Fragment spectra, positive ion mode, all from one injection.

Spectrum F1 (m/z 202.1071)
(84.0445, 10) "C4H6NO+"
(97.0648, 54) "C6H9O+"
(124.0757, 28) "C7H10NO+"
(129.0910, 18) "C7H13O2+"
(152.0706, 100) "C8H10NO2+"
(153.0545, 12) "C8H9O3+"
(157.0860, 42) "C8H13O3+"
(184.0968, 67) "C9H14NO3+"
(185.0808, 41) "C9H13O4+"
(202.1074, 19) "C9H16NO4+ precursor"
-> The ion is C9H16NO4+. Retention 110 s.

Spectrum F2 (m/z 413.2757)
(86.0965, 100) "C5H12N+"
(110.0713, 26) "C5H8N3+"
(116.0706, 62) "C5H10NO2+"
(120.0808, 62) "C8H10N+"
(183.1493, 80) "C10H19N2O+"
(187.1077, 79) "C8H15N2O3+"
(199.1805, 54) "C11H23N2O+"
(211.1441, 51) "C11H19N2O2+"
(227.1754, 58) "C12H23N2O2+"
(413.2815, 20)
-> Likely formula C20H36N4O5 ([M+H]+, ion C20H37N4O5+). Class: Polypeptides. Retention 125 s.
Chance of each structure for C20H36N4O5 [M+H]+: 0.18 CC(C)CC(N)C(=O)NC(CC(C)C)C(=O)NC(C)C(=O)N1CCCC1C(=O)O; 0.04 CCC(C)C(N)C(=O)NC(CC(C)C)C(=O)NC(C)C(=O)N1CCCC1C(=O)O; 0.04 CCC(C)C(NC(=O)C(N)CC(C)C)C(=O)NC(C)C(=O)N1CCCC1C(=O)O (in silico); 0.74 none of these

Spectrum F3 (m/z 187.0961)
(81.0700, 20) "C6H9+"
(91.0542, 5) "C7H7+"
(93.0699, 10)
(95.0491, 8) "C6H7O+"
(99.0804, 19) "C6H11O+"
(109.0648, 30) "C7H9O+"
(123.0440, 15)
(127.0753, 100) "C7H11O2+"
(141.0909, 26)
(155.0703, 66) "C8H11O3+"
-> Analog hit: 2,6-Dimethoxy-4-methylphenol | COc1cc(C)cc(OC)c1O | [M+H]+ | delta +18.0106 | +H2O. Ion formula C9H15O4+. The formula is firmer than the structure. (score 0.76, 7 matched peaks). Retention 132 s.

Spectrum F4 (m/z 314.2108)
(86.0965, 14) "C5H12N+"
(91.0543, 62) "C7H7+"
(99.1043, 4)
(100.1121, 95) "C6H14N+"
(222.1488, 31) "C13H20NO2+"
(284.2006, 5) "C19H26NO+"
(314.2117, 100) "C20H28NO2+ precursor"
-> The ion is C20H28NO2+. Class: Benzene and substituted derivatives. Retention 147 s.

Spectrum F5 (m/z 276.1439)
(91.0542, 11) "C7H7+"
(125.0958, 6) "C8H13O+"
(153.0910, 12) "C9H13O2+"
(155.0161, 17)
(181.0857, 13) "C10H13O3+"
(199.0963, 41) "C10H15O4+"
(213.0579, 49)
(227.0915, 100) "C11H15O5+"
(245.1015, 14) "C11H17O6+"
(259.1172, 7) "C12H19O6+"
-> Likely formula C12H18O6 ([M+NH4]+, ion C12H22NO6+). Retention 150 s.

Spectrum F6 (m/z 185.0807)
(84.9598, 19)
(97.0648, 15) "C6H9O+"
(102.9702, 5)
(109.0646, 3)
(111.0440, 32) "C6H7O2+"
(121.1012, 4)
(125.0597, 100) "C7H9O2+"
(143.9970, 5)
(153.0544, 5) "C8H9O3+"
(162.0071, 5)
-> The ion is C9H13O4+. Retention 153 s.

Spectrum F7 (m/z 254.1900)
(86.0965, 8) "C5H12N+"
(91.0542, 94) "C7H7+"
(148.1120, 17) "C10H14N+"
(162.1277, 45) "C11H16N+"
(181.1011, 31) "C14H13+"
(254.1909, 100) "C18H24N+ precursor"
-> The ion is C18H24N+. Class: Benzene and substituted derivatives. Retention 159 s.

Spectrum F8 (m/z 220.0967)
(105.0335, 100) "C7H5O+"
(161.0961, 22) "C11H13O+"
(188.0705, 35) "C11H10NO2+"
(203.1431, 3)
(220.0971, 5) "C12H14NO3+ precursor"
-> The ion is C12H14NO3+. Retention 164 s.

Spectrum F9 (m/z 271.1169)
(109.0648, 30) "C7H9O+"
(123.0804, 18) "C8H11O+"
(140.1069, 19)
(149.0961, 19) "C10H13O+"
(153.0546, 23) "C8H9O3+"
(165.0911, 20) "C10H13O2+"
(175.0754, 26) "C11H11O2+"
(193.0858, 39) "C11H13O3+"
(239.0913, 100) "C12H15O5+"
(271.1175, 24) "C13H19O6+ precursor"
-> Likely formula C13H18O6 ([M+H]+, ion C13H19O6+). Retention 165 s.
Chance of each structure for C13H18O6 [M+H]+: 0.07 Fusopoltide C, COC1C2C(=O)CCC2C2C(=O)OC(C)C(O)C12O; 0.03 COC12C(O)C(C)OC(=O)C1C1CCC(=O)C1C2O; 0.90 none of these

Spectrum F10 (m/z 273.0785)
(91.0541, 6) "C7H7+"
(109.0648, 11) "C7H9O+"
(119.0603, 4)
(139.0059, 5) "C3H7O4S+"
(155.0160, 71) "C7H7O2S+"
(167.1066, 2)
(213.0579, 100) "C10H13O3S+"
(213.1115, 3)
-> Likely formula C12H16O5S ([M+H]+, ion C12H17O5S+). Class: Benzene and substituted derivatives. Retention 169 s.
Chance of each structure for C12H16O5S [M+H]+: 0.21 COC(=O)C(C)(O)CS(=O)(=O)c1ccc(C)cc1 (in silico); 0.79 none of these

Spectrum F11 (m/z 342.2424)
(86.0965, 12) "C5H12N+"
(91.0542, 44) "C7H7+"
(99.1042, 2)
(100.1120, 77) "C6H14N+"
(192.1382, 3)
(219.0323, 2)
(237.0427, 3)
(250.1799, 23) "C15H24NO2+"
(284.2005, 7) "C19H26NO+"
(342.2427, 100) "C22H32NO2+ precursor"
-> The ion is C22H32NO2+. Retention 171 s.

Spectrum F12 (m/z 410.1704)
(91.0541, 7) "C7H7+"
(120.0808, 100) "C8H10N+"
(130.0650, 11) "C9H8N+"
(157.0760, 5) "C10H9N2+"
(158.0596, 2)
(166.0863, 33) "C9H12NO2+"
(175.0866, 17) "C10H11N2O+"
(203.0814, 47) "C11H11N2O2+"
(245.0920, 83) "C13H13N2O3+"
-> Likely formula C22H23N3O5 ([M+H]+, ion C22H24N3O5+). Class: Carboxylic acids and derivatives. Retention 172 s.
Chance of each structure for C22H23N3O5 [M+H]+: 0.17 O=C(CC1NC(=O)C(Cc2ccccc2)NC1=O)NC(Cc1ccccc1)C(=O)O (in silico); 0.83 none of these

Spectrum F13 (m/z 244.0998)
(93.0698, 5) "C7H9+"
(139.0211, 100) "C7H7OS+"
(157.0318, 80) "C7H9O2S+"
(227.0736, 10) "C11H15O3S+"
-> The ion is C11H18NO3S+. Class: Benzene and substituted derivatives. Retention 178 s.

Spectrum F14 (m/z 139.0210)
(78.0466, 4) "C6H6+•"
(81.0336, 1)
(91.0542, 10) "C7H7+"
(93.0701, 1)
(95.0491, 12) "C6H7O+"
(97.0653, 1)
(109.0648, 3)
(111.0263, 40) "C6H7S+"
(116.0019, 1)
(139.0212, 100) "C7H7OS+ precursor"
-> The ion is C7H7OS+. Retention 178 s.

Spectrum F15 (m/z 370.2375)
(86.0965, 15) "C5H12N+"
(91.0542, 19) "C7H7+"
(100.1120, 45) "C6H14N+"
(116.0707, 2)
(121.0646, 4) "C8H9O+"
(148.1122, 2)
(250.1801, 2) "C15H24NO2+"
(278.1748, 11) "C16H24NO3+"
(370.2360, 100) "C23H32NO3+ precursor"
-> Likely formula C23H32NO3 ([M]+, ion C23H32NO3+). Retention 180 s.

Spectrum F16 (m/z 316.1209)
(125.0597, 74) "C7H9O2+"
(139.0212, 95) "C7H7OS+"
(145.1011, 20) "C11H13+"
(155.0161, 53) "C7H7O2S+"
(173.0961, 39) "C12H13O+"
(211.0787, 100) "C11H15O2S+"
(253.0893, 100) "C13H17O3S+"
(263.0734, 18) "C14H15O3S+"
(271.1001, 23) "C13H19O4S+"
(281.0840, 43) "C14H17O4S+"
-> The ion is C14H22NO5S+. Retention 185 s.

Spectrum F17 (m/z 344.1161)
(109.0648, 2)
(139.0212, 21) "C7H7OS+"
(155.0161, 25) "C7H7O2S+"
(211.0787, 65) "C11H15O2S+"
(235.0785, 3)
(253.0892, 50) "C13H17O3S+"
(263.0733, 6) "C14H15O3S+"
(281.0839, 100) "C14H17O4S+"
(327.0895, 41) "C15H19O6S+"
-> Ion formula probably C15H22NO6S+. Retention 187 s.

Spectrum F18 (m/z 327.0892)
(109.0648, 11) "C7H9O+"
(125.0597, 6) "C7H9O2+"
(139.0211, 59) "C7H7OS+"
(155.0161, 75) "C7H7O2S+"
(211.0786, 100) "C11H15O2S+"
(235.0788, 8) "C13H15O2S+"
(253.0891, 64) "C13H17O3S+"
(263.0733, 15) "C14H15O3S+"
(281.0838, 79) "C14H17O4S+"
(327.0893, 22) "C15H19O6S+ precursor"
-> Ion formula probably C15H19O6S+. Possibly an in-source product of F17. Retention 187 s.

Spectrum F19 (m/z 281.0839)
(91.0541, 5) "C7H7+"
(97.0648, 8) "C6H9O+"
(109.0648, 9) "C7H9O+"
(139.0211, 91) "C7H7OS+"
(141.0367, 6) "C7H9OS+"
(147.1167, 4) "C11H15+"
(155.0161, 79) "C7H7O2S+"
(211.0786, 100) "C11H15O2S+"
(253.0891, 17) "C13H17O3S+"
(281.0837, 4) "C14H17O4S+ precursor"
-> Ion formula probably C14H17O4S+. Class: Benzene and substituted derivatives. May be an in-source fragment of F16. Retention 188 s.

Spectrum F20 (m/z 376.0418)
(100.0090, 7)
(101.0169, 56) "C3H5N2S+"
(105.0335, 100) "C7H5O+"
(184.0757, 80)
(212.0706, 13) "C13H10NO2+"
(214.0865, 5) "C13H12NO2+"
(230.0811, 6) "C13H12NO3+"
(239.1276, 2)
(276.0323, 23) "C13H10NO4S+"
(376.0423, 75) "C16H14N3O4S2+ precursor"
-> Level 4: C16H13N3O4S2 | [M+H]+. Retention 190 s.

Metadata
Sample origin: Homo sapiens
MS platform: Q Exactive
Study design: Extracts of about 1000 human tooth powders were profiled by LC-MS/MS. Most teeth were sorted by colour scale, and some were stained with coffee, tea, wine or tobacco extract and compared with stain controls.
Extract: methanol-water (1:1)
Clinical group: no disease reported
Material: tooth powder
Method: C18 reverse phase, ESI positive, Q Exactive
Project: phase2 1000 teeth
Keywords: Teeth, Stains
